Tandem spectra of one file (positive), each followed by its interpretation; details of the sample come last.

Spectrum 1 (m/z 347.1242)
347.1240 ... 999 "C17H19N2O6+ precursor", 338.1664 ... 90, 329.1627 ... 47, 329.1142 ... 92 "C17H17N2O5+ (H2O lost)", 319.1290 ... 61 "C16H19N2O5+ (CO lost)", 311.1022 ... 95 "C17H15N2O4+ (2 H2O lost)", 302.1559 ... 120, 301.1183 ... 233 "C16H17N2O4+ (CH2O2 lost)", 291.0652 ... 62, 287.1024 ... 217 "C15H15N2O4+ (C2H4O2 lost)", 286.1074 ... 87 "C16H16NO4+ (CH3NO2 lost)", 284.0922 ... 70 "C16H14NO4+ (CH5NO2 lost)", 283.1071 ... 53 "C16H15N2O3+ (CH2O2 + H2O lost)", 269.0920 ... 78 "C15H13N2O3+ (C2H6O3 lost)", 268.0968 ... 118 "C16H14NO3+ (CH5NO3 lost)", 241.0968 ... 55 "C14H13N2O2+ (C3H6O4 lost)", 226.0862 ... 68 "C14H12NO2+ (C3H7NO4 lost)", 182.0814 ... 132 "C9H12NO3+ (C8H7NO3 lost)", 169.0860 ... 61 "C9H13O3+ (C8H6N2O3 lost)", 166.0499 ... 68 "C8H8NO3+ (C9H11NO3 lost)", 131.1293 ... 54, 128.1072 ... 46 "C7H14NO+"
ID: The ion is C17H19N2O6+. tR 2.6 min.

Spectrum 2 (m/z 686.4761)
686.4737 ... 37 "C35H70NNaO8P+ precursor", 644.4353 ... 40, 643.4312 ... 184 "C33H65NaO8P+ (C2H5N lost)", 546.4575 ... 169, 545.4541 ... 658 "C33H62NaO4+ (C2H8NO4P lost)", 524.4754 ... 123, 523.4722 ... 548, 401.2069 ... 31, 226.9516 ... 317, 205.0349 ... 35, 164.0084 ... 999 "C2H8NNaO4P+", 158.9644 ... 45, 120.9662 ... 458
ID: Ion C35H70NNaO8P+, likely [M+Na]+ of C35H70NO8P; structure open. Class: Glycerophospholipids. tR 10.8 min.

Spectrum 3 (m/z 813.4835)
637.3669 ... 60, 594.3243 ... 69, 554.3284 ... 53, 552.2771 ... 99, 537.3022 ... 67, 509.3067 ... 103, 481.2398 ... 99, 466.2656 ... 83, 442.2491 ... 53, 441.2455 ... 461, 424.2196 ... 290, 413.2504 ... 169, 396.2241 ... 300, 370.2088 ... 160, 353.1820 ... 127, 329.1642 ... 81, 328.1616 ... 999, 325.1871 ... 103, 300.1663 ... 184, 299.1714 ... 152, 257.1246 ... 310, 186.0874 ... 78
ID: Unknown. tR 3.5 min.

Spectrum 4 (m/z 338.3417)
338.3418 ... 999 "C22H44NO+ precursor", 321.3154 ... 536 "C22H41O+ (NH3 lost)", 304.3085 ... 92, 303.3047 ... 539 "C22H39+ (H2O + NH3 lost)", 177.1637 ... 105 "C13H21+ (C9H23NO lost)", 163.1481 ... 164 "C12H19+ (C10H25NO lost)", 156.1384 ... 102 "C9H18NO+ (C13H26 lost)", 149.1325 ... 288 "C11H17+ (C11H27NO lost)", 142.1227 ... 89 "C8H16NO+ (C14H28 lost)", 139.1119 ... 92 "C9H15O+ (C13H29N lost)", 135.1169 ... 359 "C10H15+", 128.1070 ... 168 "C7H14NO+", 125.1326 ... 113 "C9H17+", 125.0963 ... 106, 123.1168 ... 201 "C9H15+", 121.1013 ... 155 "C9H13+", 114.0914 ... 219 "C6H12NO+", 111.1169 ... 251 "C8H15+", 111.0806 ... 124, 109.1013 ... 269 "C8H13+", 107.0857 ... 98, 100.0757 ... 141
ID: Lipid FA 22:1 amide (C22H43NO, [M+H]+), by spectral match. Class: fatty acid amide. tR 8.9 min.

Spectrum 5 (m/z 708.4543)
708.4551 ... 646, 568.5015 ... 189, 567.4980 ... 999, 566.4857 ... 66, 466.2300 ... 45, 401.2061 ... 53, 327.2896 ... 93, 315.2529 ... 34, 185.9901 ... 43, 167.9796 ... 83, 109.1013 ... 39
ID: Not annotated. tR 10.8 min.

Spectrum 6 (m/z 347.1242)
347.1240 ... 999 "C17H19N2O6+ precursor", 329.1133 ... 109 "C17H17N2O5+ (H2O lost)", 319.1292 ... 72 "C16H19N2O5+ (CO lost)", 311.1026 ... 97 "C17H15N2O4+ (2 H2O lost)", 301.1183 ... 222 "C16H17N2O4+ (CH2O2 lost)", 287.1026 ... 240 "C15H15N2O4+ (C2H4O2 lost)", 286.1075 ... 96 "C16H16NO4+ (CH3NO2 lost)", 284.0922 ... 44 "C16H14NO4+ (CH5NO2 lost)", 283.1080 ... 51 "C16H15N2O3+ (CH2O2 + H2O lost)", 269.0919 ... 126 "C15H13N2O3+ (C2H6O3 lost)", 268.0968 ... 106 "C16H14NO3+ (CH5NO3 lost)", 267.1129 ... 42 "C16H15N2O2+ (CH4O4 lost)", 258.1125 ... 21 "C15H16NO3+ (C2H3NO3 lost)", 256.0969 ... 39 "C15H14NO3+ (C2H5NO3 lost)", 241.0971 ... 57 "C14H13N2O2+ (C3H6O4 lost)", 240.1023 ... 31 "C15H14NO2+ (C2H5NO4 lost)", 226.0864 ... 65 "C14H12NO2+ (C3H7NO4 lost)", 182.0813 ... 117 "C9H12NO3+ (C8H7NO3 lost)", 166.0500 ... 73 "C8H8NO3+ (C9H11NO3 lost)", 164.0706 ... 42 "C9H10NO2+ (C8H9NO4 lost)", 156.0811 ... 21 "C11H10N+ (C6H9NO6 lost)", 138.0551 ... 56 "C7H8NO2+"
ID: Ion C17H19N2O6+, likely [M+H]+ of C17H18N2O6; structure open. tR 2.5 min.

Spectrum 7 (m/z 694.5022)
554.4864 ... 214, 553.4827 ... 999 "C34H65O5+ (C2H8NO4P lost)", 355.2845 ... 37, 315.2532 ... 30, 313.2741 ... 105 "C19H37O3+", 109.1011 ... 39
ID: The ion is C36H73NO9P+. Class: Glycerophospholipids. tR 8.1 min.

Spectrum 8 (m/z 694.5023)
554.4863 ... 228, 553.4827 ... 999 "C34H65O5+ (C2H8NO4P lost)", 315.2527 ... 32, 313.2737 ... 105 "C19H37O3+", 109.1012 ... 43 "C8H13+"
ID: The ion is C36H73NO9P+. Class: Glycerophospholipids. tR 8.3 min.

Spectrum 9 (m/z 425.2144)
425.2143 ... 968 "C20H34NaO8+ precursor", 311.1463 ... 110 "C14H24NaO6+ (C6H10O2 lost)", 295.1521 ... 370 "C14H24NaO5+ (C6H10O3 lost)", 293.1361 ... 129 "C14H22NaO5+ (C6H12O3 lost)", 253.1049 ... 137 "C11H18NaO5+ (C9H16O3 lost)", 237.1099 ... 547 "C11H18NaO4+ (C9H16O4 lost)", 223.0942 ... 182 "C10H16NaO4+", 221.1151 ... 111 "C11H18NaO3+", 209.0794 ... 125 "C9H14NaO4+", 197.0782 ... 94 "C8H14NaO4+", 195.0993 ... 179 "C9H16NaO3+", 193.0839 ... 152 "C9H14NaO3+", 183.0626 ... 125 "C7H12NaO4+", 181.0837 ... 435 "C8H14NaO3+", 179.1044 ... 103 "C9H16NaO2+", 179.0678 ... 249 "C8H12NaO3+", 177.0888 ... 188 "C9H14NaO2+", 165.0523 ... 125 "C7H10NaO3+", 163.0730 ... 193 "C8H12NaO2+", 137.0575 ... 414 "C6H10NaO2+", 123.0417 ... 999 "C5H8NaO2+", 121.0624 ... 92 "C6H10NaO+"
ID: Ion C20H34NaO8+, likely [M+Na]+ of C20H34O8; structure open. tR 10.2 min.

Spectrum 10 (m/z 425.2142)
425.2140 ... 999 "C20H34NaO8+ precursor", 351.1778 ... 140 "C17H28NaO6+ (C3H6O2 lost)", 295.1517 ... 441 "C14H24NaO5+ (C6H10O3 lost)", 293.1358 ... 151 "C14H22NaO5+ (C6H12O3 lost)", 255.1199 ... 117 "C11H20NaO5+ (C9H14O3 lost)", 253.1049 ... 132 "C11H18NaO5+ (C9H16O3 lost)", 237.1094 ... 516 "C11H18NaO4+ (C9H16O4 lost)", 235.1302 ... 129 "C12H20NaO3+ (C8H14O5 lost)", 223.0941 ... 146 "C10H16NaO4+", 221.1145 ... 146 "C11H18NaO3+", 209.0784 ... 126 "C9H14NaO4+", 197.0784 ... 109 "C8H14NaO4+", 195.0991 ... 236 "C9H16NaO3+", 193.0832 ... 182 "C9H14NaO3+", 181.0836 ... 413 "C8H14NaO3+", 179.1042 ... 95 "C9H16NaO2+", 179.0677 ... 140 "C8H12NaO3+", 177.0886 ... 204 "C9H14NaO2+", 165.0522 ... 105 "C7H10NaO3+", 137.0573 ... 467 "C6H10NaO2+", 123.0416 ... 961 "C5H8NaO2+", 121.0624 ... 102 "C6H10NaO+"
ID: Ion C20H34NaO8+, likely [M+Na]+ of C20H34O8; structure open. tR 10.6 min.

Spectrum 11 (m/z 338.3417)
338.3421 ... 999 "C22H44NO+ precursor", 321.3156 ... 523 "C22H41O+ (NH3 lost)", 303.3049 ... 539 "C22H39+ (H2O + NH3 lost)", 297.1317 ... 191, 223.0941 ... 139, 209.0787 ... 384, 163.1483 ... 171 "C12H19+ (C10H25NO lost)", 149.1325 ... 383 "C11H17+ (C11H27NO lost)", 139.1120 ... 162 "C9H15O+ (C13H29N lost)", 137.1325 ... 162 "C10H17+", 135.1168 ... 427 "C10H15+", 128.1071 ... 172 "C7H14NO+", 125.0962 ... 168 "C8H13O+", 123.1170 ... 224 "C9H15+", 123.0417 ... 160, 121.1012 ... 338 "C9H13+", 114.0915 ... 193 "C6H12NO+", 111.1168 ... 348 "C8H15+", 111.0805 ... 172, 109.1013 ... 392 "C8H13+", 107.0856 ... 146 "C8H11+", 100.0758 ... 149 "C5H10NO+"
ID: Tentative: FA 22:1 amide (C22H43NO, [M+H]+). (fatty acid amide). tR 8.4 min.

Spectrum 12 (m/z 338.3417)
338.3419 ... 999 "C22H44NO+ precursor", 321.3153 ... 546 "C22H41O+ (NH3 lost)", 303.3048 ... 623 "C22H39+ (H2O + NH3 lost)", 191.1794 ... 85, 177.1640 ... 100 "C13H21+ (C9H23NO lost)", 163.1483 ... 173 "C12H19+ (C10H25NO lost)", 153.1273 ... 99 "C10H17O+ (C12H27N lost)", 149.1327 ... 331 "C11H17+ (C11H27NO lost)", 142.1227 ... 121 "C8H16NO+ (C14H28 lost)", 139.1122 ... 101 "C9H15O+ (C13H29N lost)", 135.1169 ... 393 "C10H15+", 128.1071 ... 155 "C7H14NO+", 125.1326 ... 161 "C9H17+", 125.0962 ... 112, 123.1169 ... 194 "C9H15+", 121.1012 ... 249 "C9H13+", 114.0915 ... 207 "C6H12NO+", 111.1169 ... 308 "C8H15+", 111.0806 ... 131, 109.1013 ... 329 "C8H13+", 107.0857 ... 128, 100.0757 ... 169
ID: FA 22:1 amide, C22H43NO, [M+H]+ (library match). The chain is known only by its carbons and double bonds. Class: fatty acid amide. tR 8.8 min.

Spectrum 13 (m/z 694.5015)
554.4864 ... 215, 553.4828 ... 999 "C34H65O5+ (C2H8NO4P lost)", 315.2532 ... 40 "C18H35O4+", 313.2738 ... 103 "C19H37O3+", 239.2372 ... 33, 109.1013 ... 37
ID: The ion is C36H73NO9P+. Class: Glycerophospholipids. tR 8.5 min.

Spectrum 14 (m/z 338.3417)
338.3418 ... 999 "C22H44NO+ precursor", 321.3155 ... 583 "C22H41O+ (NH3 lost)", 303.3049 ... 529 "C22H39+ (H2O + NH3 lost)", 209.0786 ... 206, 177.1639 ... 98 "C13H21+ (C9H23NO lost)", 163.1482 ... 230 "C12H19+ (C10H25NO lost)", 149.1326 ... 288 "C11H17+ (C11H27NO lost)", 142.1228 ... 111 "C8H16NO+ (C14H28 lost)", 139.1117 ... 103 "C9H15O+ (C13H29N lost)", 137.1327 ... 135 "C10H17+", 135.1169 ... 304 "C10H15+", 128.1071 ... 167 "C7H14NO+", 125.0961 ... 112, 123.1168 ... 228 "C9H15+", 123.0416 ... 106, 121.1012 ... 310 "C9H13+", 114.0914 ... 188 "C6H12NO+", 111.1169 ... 336 "C8H15+", 111.0805 ... 163, 109.1012 ... 389 "C8H13+", 107.0855 ... 105, 100.0758 ... 120
ID: [M+H]+ of C22H43NO. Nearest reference: FA 22:1 amide; the fit is partial. Compound class: fatty acid amide. tR 8.5 min.

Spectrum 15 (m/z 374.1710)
374.1712 ... 335 "C19H24N3O5+ precursor", 357.1447 ... 185 "C19H21N2O5+ (NH3 lost)", 331.1653 ... 280 "C18H23N2O4+ (HNCO lost)", 329.1494 ... 54 "C18H21N2O4+ (CH3NO lost)", 287.1391 ... 71 "C16H19N2O3+ (C3H5NO2 lost)", 278.1218 ... 88, 277.1184 ... 999 "C14H17N2O4+ (C5H7NO lost)", 233.0922 ... 145 "C12H13N2O3+ (C7H11NO2 lost)", 231.1491 ... 36, 231.1129 ... 227 "C13H15N2O2+ (C6H9NO3 lost)", 194.0814 ... 42 "C10H12NO3+ (C9H12N2O2 lost)", 192.1019 ... 76 "C11H14NO2+ (C8H10N2O3 lost)", 181.0971 ... 60 "C9H13N2O2+ (C10H11NO3 lost)", 166.0863 ... 32, 138.0914 ... 180 "C8H12NO+", 120.0809 ... 60 "C8H10N+"
ID: Ion C19H24N3O5+, likely [M+H]+ of C19H23N3O5; structure open. tR 3.5 min.

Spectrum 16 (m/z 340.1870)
340.1868 ... 538 "C16H26N3O5+ precursor", 324.1635 ... 91, 323.1602 ... 999 "C16H23N2O5+ (NH3 lost)", 296.1608 ... 56 "C14H22N3O4+ (C2H4O lost)", 294.1813 ... 241 "C15H24N3O3+ (CH2O2 lost)", 278.0924 ... 62, 277.1549 ... 68 "C15H21N2O3+ (CH5NO2 lost)", 181.0972 ... 328 "C9H13N2O2+ (C7H13NO3 lost)", 165.0659 ... 37, 138.0914 ... 31
ID: Ion C16H26N3O5+, likely [M+H]+ of C16H25N3O5; structure open. tR 3.4 min.

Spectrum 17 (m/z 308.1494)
308.1495 ... 999 "C16H22NO5+ precursor", 291.1331 ... 27, 290.1388 ... 43 "C16H20NO4+ (H2O lost)", 272.1283 ... 125 "C16H18NO3+ (2 H2O lost)", 266.1386 ... 45 "C14H20NO4+ (C2H2O lost)", 266.0924 ... 25, 262.1078 ... 23, 260.1290 ... 30 "C15H18NO3+ (CH4O2 lost)", 249.1320 ... 54, 248.1283 ... 637 "C14H18NO3+ (C2H4O2 lost)", 231.1215 ... 45, 230.1177 ... 515 "C14H16NO2+ (C2H6O3 lost)", 202.1226 ... 23, 176.1071 ... 160 "C11H14NO+ (C5H8O4 lost)", 175.0867 ... 24, 164.1071 ... 170 "C10H14NO+ (C6H8O4 lost)", 134.0965 ... 63 "C9H12N+ (C7H10O5 lost)", 122.0964 ... 27 "C8H12N+ (C8H10O5 lost)", 108.0114 ... 20, 105.0700 ... 110 "C8H9+"
ID: The ion is C16H22NO5+. tR 2.8 min.

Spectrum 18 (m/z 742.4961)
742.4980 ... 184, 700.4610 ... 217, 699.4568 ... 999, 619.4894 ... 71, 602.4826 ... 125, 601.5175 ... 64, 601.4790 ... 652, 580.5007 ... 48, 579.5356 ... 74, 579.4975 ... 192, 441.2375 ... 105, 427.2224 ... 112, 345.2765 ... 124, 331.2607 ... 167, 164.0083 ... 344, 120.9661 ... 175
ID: Unknown. tR 10.7 min.

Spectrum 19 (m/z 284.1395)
284.1391 ... 286 "C16H18N3O2+ precursor", 170.0600 ... 141 "C11H8NO+ (C5H10N2O lost)", 132.0807 ... 91 "C9H10N+ (piece *Cc1c[nH]c2ccccc12)", 131.0684 ... 55, 130.0651 ... 999 "C9H8N+ indolylmethyl (quinolinium)"
ID: C16H17N3O2, seen as [M+H]+. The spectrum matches cyclo(L-Trp-L-Pro), O=C1NC(Cc2c[nH]c3ccccc23)C(=O)N2CCCC12 (MSI level 2). Class: Organic acids and derivatives > Carboxylic acids and derivatives. tR 3.0 min.

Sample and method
Source: Streptomyces sp.
Mass spectrometer: Q Exactive
Medium: ISP-2 agar
Material: culture extract
Extract: methanol
Time: 14 days
Method: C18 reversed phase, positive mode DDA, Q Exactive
Dataset: 100 actinobacteria strains in ISP-2 media
MassIVE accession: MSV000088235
